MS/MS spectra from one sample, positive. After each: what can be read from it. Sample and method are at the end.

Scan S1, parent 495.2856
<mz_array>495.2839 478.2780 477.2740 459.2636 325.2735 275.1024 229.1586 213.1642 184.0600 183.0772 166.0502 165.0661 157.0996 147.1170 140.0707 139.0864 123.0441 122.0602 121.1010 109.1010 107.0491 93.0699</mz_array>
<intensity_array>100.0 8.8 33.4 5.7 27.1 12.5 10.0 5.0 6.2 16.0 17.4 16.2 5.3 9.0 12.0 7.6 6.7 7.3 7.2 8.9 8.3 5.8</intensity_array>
<ion>"C29H39N2O5+ precursor" "" "C29H37N2O4+ (loss of H2O)" "C29H35N2O3+ (loss of 2 H2O)" "" "C14H15N2O4+" "C16H21O+" "C16H21+" "C8H10NO4+" "C8H11N2O3+" "C8H8NO3+" "C8H9N2O2+" "" "C11H15+" "C7H10NO2+" "C7H11N2O+" "C7H7O2+" "C7H8NO+" "C9H13+" "C8H13+" "C7H7O+" "C7H9+"</ion>
Best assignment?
Composition C29H39N2O5+; not identified further. (p = 0.97). tR 11.8 min.

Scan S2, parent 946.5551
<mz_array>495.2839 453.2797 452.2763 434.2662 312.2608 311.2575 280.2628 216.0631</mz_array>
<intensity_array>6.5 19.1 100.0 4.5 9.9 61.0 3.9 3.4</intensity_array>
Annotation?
No annotation. tR 11.8 min.

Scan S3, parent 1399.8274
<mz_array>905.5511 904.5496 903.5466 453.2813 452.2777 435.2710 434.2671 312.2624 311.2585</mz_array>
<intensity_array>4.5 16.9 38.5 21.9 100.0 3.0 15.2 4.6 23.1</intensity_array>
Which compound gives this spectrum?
Not annotated. tR 11.9 min.

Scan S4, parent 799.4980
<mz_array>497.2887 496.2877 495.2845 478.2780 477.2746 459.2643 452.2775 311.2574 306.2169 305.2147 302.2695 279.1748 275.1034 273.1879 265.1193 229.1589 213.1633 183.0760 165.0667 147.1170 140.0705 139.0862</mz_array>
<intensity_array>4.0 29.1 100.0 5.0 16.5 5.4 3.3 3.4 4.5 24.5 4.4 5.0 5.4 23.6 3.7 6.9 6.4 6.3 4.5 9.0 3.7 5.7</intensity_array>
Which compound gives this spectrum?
Not annotated. tR 11.9 min.

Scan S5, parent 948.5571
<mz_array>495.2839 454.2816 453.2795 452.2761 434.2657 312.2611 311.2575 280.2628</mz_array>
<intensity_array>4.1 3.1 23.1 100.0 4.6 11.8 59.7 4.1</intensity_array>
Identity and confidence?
No annotation. tR 12.0 min.

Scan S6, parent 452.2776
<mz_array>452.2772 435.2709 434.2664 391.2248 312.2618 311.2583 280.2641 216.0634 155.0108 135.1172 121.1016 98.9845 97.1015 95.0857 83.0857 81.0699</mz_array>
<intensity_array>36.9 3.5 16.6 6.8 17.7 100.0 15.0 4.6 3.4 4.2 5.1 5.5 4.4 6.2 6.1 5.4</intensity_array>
<ion>"C21H43NO7P+ precursor" "" "C21H41NO6P+ (loss of H2O)" "C19H36O6P+ (loss of C2H7NO)" "" "C19H35O3+ (loss of C2H8NO4P)" "C18H34NO+ (loss of C3H9O6P)" "C5H15NO6P+" "" "C10H15+" "C9H13+" "H4O4P+" "C7H13+" "C7H11+" "C6H11+" "C6H9+"</ion>
What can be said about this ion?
lysophosphatidylethanolamine; LPE 16:1; C21H42NO7P; [M+H]+. Co-elutes with S5, which gives this ion as a fragment: possibly formed in the source. tR 12.0 min.

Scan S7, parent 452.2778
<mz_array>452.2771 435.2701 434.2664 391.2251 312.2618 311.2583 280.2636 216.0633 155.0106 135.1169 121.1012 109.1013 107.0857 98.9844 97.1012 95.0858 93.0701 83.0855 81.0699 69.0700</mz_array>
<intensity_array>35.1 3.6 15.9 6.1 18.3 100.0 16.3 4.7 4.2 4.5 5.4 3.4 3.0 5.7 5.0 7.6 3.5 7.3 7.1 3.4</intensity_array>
<ion>"C21H43NO7P+ precursor" "" "C21H41NO6P+ (loss of H2O)" "C19H36O6P+ (loss of C2H7NO)" "" "C19H35O3+ (loss of C2H8NO4P)" "C18H34NO+ (loss of C3H9O6P)" "C5H15NO6P+" "C3H8O5P+" "C10H15+" "C9H13+" "" "" "H4O4P+" "C7H13+" "C7H11+" "" "C6H11+" "C6H9+" ""</ion>
What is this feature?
Lipid: LPE 16:1 (C21H42NO7P, [M+H]+). May be an in-source fragment of S5. tR 12.1 min.

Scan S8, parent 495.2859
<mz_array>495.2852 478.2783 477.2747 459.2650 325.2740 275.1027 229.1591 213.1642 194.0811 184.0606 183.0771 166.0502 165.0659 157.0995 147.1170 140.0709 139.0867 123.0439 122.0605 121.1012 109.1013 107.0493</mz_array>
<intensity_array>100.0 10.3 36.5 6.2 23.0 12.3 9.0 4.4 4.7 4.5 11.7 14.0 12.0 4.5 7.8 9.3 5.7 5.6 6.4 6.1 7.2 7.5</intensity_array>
<ion>"C29H39N2O5+ precursor" "" "C29H37N2O4+ (loss of H2O)" "C29H35N2O3+ (loss of 2 H2O)" "" "C14H15N2O4+" "C16H21O+" "C16H21+" "C10H12NO3+" "C8H10NO4+" "C8H11N2O3+" "C8H8NO3+" "C8H9N2O2+" "" "C11H15+" "C7H10NO2+" "C7H11N2O+" "C7H7O2+" "C7H8NO+" "C9H13+" "C8H13+" "C7H7O+"</ion>
Identity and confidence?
Likely formula C29H38N2O5 ([M+H]+, ion C29H39N2O5+). (p = 0.90). tR 12.1 min.
Chance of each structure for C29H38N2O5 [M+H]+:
- Ikarugamycin epoxide, CCC1C(C)CC2C3CC4C=CC(O)=C5C(=O)NC(CCCNC(=O)C=CCC4C3C3OC3C12)C5=O 13%
- Xanthobaccin C, CCC1CC2CC3C4CC=CC(=O)NCCCC5NC(=O)C(=C5O)C(=O)C=CC4CC(=O)C3C2C1C 13%
- not listed 74%

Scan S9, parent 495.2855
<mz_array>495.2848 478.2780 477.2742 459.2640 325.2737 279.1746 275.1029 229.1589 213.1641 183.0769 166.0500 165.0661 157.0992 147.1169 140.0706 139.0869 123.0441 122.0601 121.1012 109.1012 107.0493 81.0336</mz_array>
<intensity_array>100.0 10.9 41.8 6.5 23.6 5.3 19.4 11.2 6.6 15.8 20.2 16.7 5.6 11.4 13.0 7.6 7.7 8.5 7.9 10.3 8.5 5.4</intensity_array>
<ion>"C29H39N2O5+ precursor" "" "C29H37N2O4+ (loss of H2O)" "C29H35N2O3+ (loss of 2 H2O)" "" "C20H23O+" "C14H15N2O4+" "C16H21O+" "C16H21+" "C8H11N2O3+" "C8H8NO3+" "C8H9N2O2+" "" "C11H15+" "C7H10NO2+" "C7H11N2O+" "C7H7O2+" "C7H8NO+" "C9H13+" "C8H13+" "C7H7O+" "C5H5O+"</ion>
What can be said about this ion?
Composition C29H39N2O5+; not identified further. (p = 0.97). tR 12.1 min.

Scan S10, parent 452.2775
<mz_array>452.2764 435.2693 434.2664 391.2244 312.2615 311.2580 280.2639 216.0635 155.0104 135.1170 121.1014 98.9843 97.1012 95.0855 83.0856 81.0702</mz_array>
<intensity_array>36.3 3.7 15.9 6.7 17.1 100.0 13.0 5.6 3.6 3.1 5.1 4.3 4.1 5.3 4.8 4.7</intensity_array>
<ion>"C21H43NO7P+ precursor" "" "C21H41NO6P+ (loss of H2O)" "C19H36O6P+ (loss of C2H7NO)" "" "C19H35O3+ (loss of C2H8NO4P)" "C18H34NO+ (loss of C3H9O6P)" "C5H15NO6P+" "" "" "C9H13+" "H4O4P+" "C7H13+" "C7H11+" "C6H11+" "C6H9+"</ion>
What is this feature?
Lipid: LPE 16:1 (C21H42NO7P, [M+H]+). Double-bond position and branching are not determined. tR 12.1 min.

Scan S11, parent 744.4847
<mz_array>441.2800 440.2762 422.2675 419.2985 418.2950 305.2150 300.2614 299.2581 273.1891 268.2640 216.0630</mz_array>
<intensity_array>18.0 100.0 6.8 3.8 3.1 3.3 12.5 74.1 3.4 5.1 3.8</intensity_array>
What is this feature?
No annotation. tR 12.1 min.

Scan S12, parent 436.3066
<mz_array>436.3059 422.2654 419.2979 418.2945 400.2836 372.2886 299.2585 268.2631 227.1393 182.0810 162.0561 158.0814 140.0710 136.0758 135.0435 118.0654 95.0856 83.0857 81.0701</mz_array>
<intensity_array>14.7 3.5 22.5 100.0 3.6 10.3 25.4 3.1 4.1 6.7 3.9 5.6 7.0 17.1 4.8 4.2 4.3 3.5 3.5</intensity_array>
<ion>"C25H42NO5+ precursor" "" "" "C25H40NO4+ (loss of H2O)" "" "C24H38NO2+ (loss of CH2O2 + H2O)" "C18H35O3+ (loss of C7H7NO2)" "" "" "C9H12NO3+" "" "C7H12NO3+" "C7H10NO2+" "C8H10NO+" "C8H7O2+" "C8H8N+" "C7H11+" "" ""</ion>
Which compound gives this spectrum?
Composition C25H42NO5+; not identified further. (p = 1.00). tR 12.1 min.

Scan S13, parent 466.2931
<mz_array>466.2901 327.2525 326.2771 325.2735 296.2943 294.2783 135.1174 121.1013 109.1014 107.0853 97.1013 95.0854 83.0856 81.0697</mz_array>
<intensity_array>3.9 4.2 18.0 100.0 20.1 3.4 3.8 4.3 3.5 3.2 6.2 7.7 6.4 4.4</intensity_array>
<ion>"C22H45NO7P+ precursor" "C19H35O4+ (loss of C3H10NO3P)" "" "C20H37O3+ (loss of C2H8NO4P)" "C19H38NO+ (loss of C3H7O6P)" "" "" "C9H13+" "" "" "C7H13+" "C7H11+" "C6H11+" "C6H9+"</ion>
Identity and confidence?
LPE 17:1, C22H44NO7P, [M+H]+; lysophosphatidylethanolamine by its class-specific fragments. tR 12.1 min.

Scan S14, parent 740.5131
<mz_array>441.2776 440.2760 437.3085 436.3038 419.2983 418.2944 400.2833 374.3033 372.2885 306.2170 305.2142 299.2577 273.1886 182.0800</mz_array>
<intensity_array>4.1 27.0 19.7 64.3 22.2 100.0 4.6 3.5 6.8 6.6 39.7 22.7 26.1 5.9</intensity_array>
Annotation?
Unassigned. tR 12.1 min.

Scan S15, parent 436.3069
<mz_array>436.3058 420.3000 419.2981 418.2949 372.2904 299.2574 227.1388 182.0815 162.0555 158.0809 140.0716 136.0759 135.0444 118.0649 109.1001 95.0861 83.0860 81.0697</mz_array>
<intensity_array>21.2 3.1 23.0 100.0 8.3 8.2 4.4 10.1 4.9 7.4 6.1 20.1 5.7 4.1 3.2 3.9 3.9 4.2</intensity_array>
<ion>"C25H42NO5+ precursor" "" "" "C25H40NO4+ (loss of H2O)" "C24H38NO2+ (loss of CH2O2 + H2O)" "C18H35O3+ (loss of C7H7NO2)" "" "C9H12NO3+" "C9H8NO2+" "C7H12NO3+" "C7H10NO2+" "C8H10NO+" "C8H7O2+" "C8H8N+" "" "" "" "C6H9+"</ion>
Identity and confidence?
Likely formula C25H41NO5 ([M+H]+, ion C25H42NO5+). Likely class: Carboxylic acids and derivatives. (p = 0.95). tR 12.1 min.

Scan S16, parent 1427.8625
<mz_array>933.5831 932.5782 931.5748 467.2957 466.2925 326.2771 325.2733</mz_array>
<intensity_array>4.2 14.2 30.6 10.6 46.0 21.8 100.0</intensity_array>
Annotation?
No annotation. tR 12.2 min.

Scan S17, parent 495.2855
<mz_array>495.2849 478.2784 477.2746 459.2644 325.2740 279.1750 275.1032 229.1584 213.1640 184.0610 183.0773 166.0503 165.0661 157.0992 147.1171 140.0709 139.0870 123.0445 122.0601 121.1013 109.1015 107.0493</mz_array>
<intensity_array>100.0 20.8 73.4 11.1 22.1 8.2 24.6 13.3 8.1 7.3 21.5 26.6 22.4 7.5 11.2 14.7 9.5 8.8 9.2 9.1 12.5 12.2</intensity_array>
<ion>"C29H39N2O5+ precursor" "" "C29H37N2O4+ (loss of H2O)" "C29H35N2O3+ (loss of 2 H2O)" "" "C20H23O+" "C14H15N2O4+" "C16H21O+" "C16H21+" "C8H10NO4+" "C8H11N2O3+" "C8H8NO3+" "C8H9N2O2+" "" "C11H15+" "C7H10NO2+" "C7H11N2O+" "C7H7O2+" "C7H8NO+" "C9H13+" "C8H13+" "C7H7O+"</ion>
Identity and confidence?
Likely formula C29H38N2O5 ([M+H]+, ion C29H39N2O5+). (p = 0.91). tR 12.3 min.
Chance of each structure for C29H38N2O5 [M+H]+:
- Ikarugamycin epoxide, CCC1C(C)CC2C3CC4C=CC(O)=C5C(=O)NC(CCCNC(=O)C=CCC4C3C3OC3C12)C5=O 13%
- Xanthobaccin C, CCC1CC2CC3C4CC=CC(=O)NCCCC5NC(=O)C(=C5O)C(=O)C=CC4CC(=O)C3C2C1C 13%
- not listed 74%

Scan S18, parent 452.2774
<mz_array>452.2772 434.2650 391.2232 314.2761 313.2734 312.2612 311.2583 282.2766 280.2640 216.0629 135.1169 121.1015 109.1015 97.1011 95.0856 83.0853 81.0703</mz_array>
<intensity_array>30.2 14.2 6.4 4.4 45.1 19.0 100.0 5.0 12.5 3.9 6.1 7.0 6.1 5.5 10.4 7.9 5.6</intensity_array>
<ion>"C21H43NO7P+ precursor" "C21H41NO6P+ (loss of H2O)" "C19H36O6P+ (loss of C2H7NO)" "" "C19H37O3+ (loss of C2H6NO4P)" "" "C19H35O3+ (loss of C2H8NO4P)" "" "C18H34NO+ (loss of C3H9O6P)" "" "C10H15+" "C9H13+" "C8H13+" "C7H13+" "C7H11+" "C6H11+" "C6H9+"</ion>
What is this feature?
[M+H]+ of LPE 16:1, C21H42NO7P (rule-based lipid annotation). Double-bond position and branching are not determined. tR 12.3 min.

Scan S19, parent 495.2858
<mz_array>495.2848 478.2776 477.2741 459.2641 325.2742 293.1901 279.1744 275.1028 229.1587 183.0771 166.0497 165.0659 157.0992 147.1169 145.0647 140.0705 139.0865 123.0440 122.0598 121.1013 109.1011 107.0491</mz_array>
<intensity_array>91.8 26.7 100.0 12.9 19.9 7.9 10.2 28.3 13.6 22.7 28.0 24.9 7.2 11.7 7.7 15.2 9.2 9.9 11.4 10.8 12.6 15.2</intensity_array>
<ion>"C29H39N2O5+ precursor" "" "C29H37N2O4+ (loss of H2O)" "C29H35N2O3+ (loss of 2 H2O)" "" "C21H25O+" "C20H23O+" "C14H15N2O4+" "C16H21O+" "C8H11N2O3+" "C8H8NO3+" "C8H9N2O2+" "" "C11H15+" "C10H9O+" "C7H10NO2+" "C7H11N2O+" "C7H7O2+" "C7H8NO+" "C9H13+" "C8H13+" "C7H7O+"</ion>
Identity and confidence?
Likely formula C29H38N2O5 ([M+H]+, ion C29H39N2O5+). (p = 0.91). tR 12.3 min.
Chance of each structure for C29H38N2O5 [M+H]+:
- Ikarugamycin epoxide, CCC1C(C)CC2C3CC4C=CC(O)=C5C(=O)NC(CCCNC(=O)C=CCC4C3C3OC3C12)C5=O 13%
- Xanthobaccin C, CCC1CC2CC3C4CC=CC(=O)NCCCC5NC(=O)C(=C5O)C(=O)C=CC4CC(=O)C3C2C1C 13%
- not listed 74%

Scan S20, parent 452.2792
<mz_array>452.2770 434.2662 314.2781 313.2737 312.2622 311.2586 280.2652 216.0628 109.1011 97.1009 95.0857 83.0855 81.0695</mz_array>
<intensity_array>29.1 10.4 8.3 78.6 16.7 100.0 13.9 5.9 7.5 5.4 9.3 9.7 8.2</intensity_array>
<ion>"C21H43NO7P+ precursor" "C21H41NO6P+ (loss of H2O)" "" "C19H37O3+ (loss of C2H6NO4P)" "" "C19H35O3+ (loss of C2H8NO4P)" "" "C5H15NO6P+" "C8H13+" "C7H13+" "C7H11+" "C6H11+" "C6H9+"</ion>
What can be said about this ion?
Fragments are those of a lysophosphatidylethanolamine. Mass fits LPE 16:1, C21H42NO7P, as [M+H]+. Double-bond position and branching are not determined. tR 12.3 min.

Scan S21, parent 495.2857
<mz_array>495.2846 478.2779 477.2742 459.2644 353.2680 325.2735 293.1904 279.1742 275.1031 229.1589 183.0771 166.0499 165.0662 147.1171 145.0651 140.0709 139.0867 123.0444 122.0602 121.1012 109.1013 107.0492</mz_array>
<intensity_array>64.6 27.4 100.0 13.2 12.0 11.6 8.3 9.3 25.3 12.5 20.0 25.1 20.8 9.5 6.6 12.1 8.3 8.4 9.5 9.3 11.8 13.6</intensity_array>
<ion>"C29H39N2O5+ precursor" "" "C29H37N2O4+ (loss of H2O)" "C29H35N2O3+ (loss of 2 H2O)" "" "" "C21H25O+" "C20H23O+" "C14H15N2O4+" "C16H21O+" "C8H11N2O3+" "C8H8NO3+" "C8H9N2O2+" "C11H15+" "C10H9O+" "C7H10NO2+" "C7H11N2O+" "C7H7O2+" "C7H8NO+" "C9H13+" "C8H13+" "C7H7O+"</ion>
What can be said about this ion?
Likely formula C29H38N2O5 ([M+H]+, ion C29H39N2O5+). (p = 0.91). tR 12.3 min.
Chance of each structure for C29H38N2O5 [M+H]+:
- Ikarugamycin epoxide, CCC1C(C)CC2C3CC4C=CC(O)=C5C(=O)NC(CCCNC(=O)C=CCC4C3C3OC3C12)C5=O 13%
- Xanthobaccin C, CCC1CC2CC3C4CC=CC(=O)NCCCC5NC(=O)C(=C5O)C(=O)C=CC4CC(=O)C3C2C1C 13%
- not listed 74%

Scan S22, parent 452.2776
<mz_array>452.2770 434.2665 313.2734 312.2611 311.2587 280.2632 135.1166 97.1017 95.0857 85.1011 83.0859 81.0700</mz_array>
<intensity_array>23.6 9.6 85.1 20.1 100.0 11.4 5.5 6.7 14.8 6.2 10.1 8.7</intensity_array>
<ion>"C21H43NO7P+ precursor" "C21H41NO6P+ (loss of H2O)" "C19H37O3+ (loss of C2H6NO4P)" "" "C19H35O3+ (loss of C2H8NO4P)" "C18H34NO+ (loss of C3H9O6P)" "C10H15+" "C7H13+" "C7H11+" "C6H13+" "C6H11+" "C6H9+"</ion>
Which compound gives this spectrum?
lysophosphatidylethanolamine; LPE 16:1; C21H42NO7P; [M+H]+. Double-bond position and branching are not determined. tR 12.3 min.

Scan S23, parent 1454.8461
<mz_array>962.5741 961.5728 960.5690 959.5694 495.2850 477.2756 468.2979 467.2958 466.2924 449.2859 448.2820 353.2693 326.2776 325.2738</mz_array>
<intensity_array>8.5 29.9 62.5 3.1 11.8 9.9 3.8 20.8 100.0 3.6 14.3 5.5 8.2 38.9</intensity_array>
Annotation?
Unknown. tR 12.4 min.

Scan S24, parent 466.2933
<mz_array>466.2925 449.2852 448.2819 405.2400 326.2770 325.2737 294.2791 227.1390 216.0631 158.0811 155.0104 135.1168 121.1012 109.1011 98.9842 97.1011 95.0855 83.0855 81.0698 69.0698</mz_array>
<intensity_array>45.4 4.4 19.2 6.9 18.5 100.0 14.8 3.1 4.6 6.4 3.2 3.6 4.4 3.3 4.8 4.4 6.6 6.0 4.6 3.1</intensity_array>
<ion>"C22H45NO7P+ precursor" "" "C22H43NO6P+ (loss of H2O)" "C20H38O6P+ (loss of C2H7NO)" "" "C20H37O3+ (loss of C2H8NO4P)" "C19H36NO+ (loss of C3H9O6P)" "" "C5H15NO6P+" "C7H12NO3+" "" "" "C9H13+" "" "H4O4P+" "C7H13+" "C7H11+" "C6H11+" "C6H9+" ""</ion>
What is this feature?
Fragments are those of a lysophosphatidylethanolamine. Mass fits LPE 17:1, C22H44NO7P, as [M+H]+. Co-elutes with S23, which gives this ion as a fragment: possibly formed in the source. tR 12.4 min.

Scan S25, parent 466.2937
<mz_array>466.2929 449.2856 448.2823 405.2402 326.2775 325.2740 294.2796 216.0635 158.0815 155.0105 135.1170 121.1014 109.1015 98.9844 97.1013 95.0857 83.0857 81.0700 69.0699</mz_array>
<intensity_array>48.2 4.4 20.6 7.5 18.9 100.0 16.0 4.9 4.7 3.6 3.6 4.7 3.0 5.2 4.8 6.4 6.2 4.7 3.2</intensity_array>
<ion>"C22H45NO7P+ precursor" "" "C22H43NO6P+ (loss of H2O)" "C20H38O6P+ (loss of C2H7NO)" "" "C20H37O3+ (loss of C2H8NO4P)" "C19H36NO+ (loss of C3H9O6P)" "C5H15NO6P+" "C7H12NO3+" "" "" "C9H13+" "" "H4O4P+" "C7H13+" "C7H11+" "C6H11+" "C6H9+" ""</ion>
Which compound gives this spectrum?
[M+H]+ of LPE 17:1, C22H44NO7P (rule-based lipid annotation). Co-elutes with S23, which gives this ion as a fragment: possibly formed in the source. tR 12.4 min.

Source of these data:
Source: Pseudoalteromonas
Mass spectrometer: impact II
Extract: dried (lyophilized) material
Material: bacterial culture from coral isolate
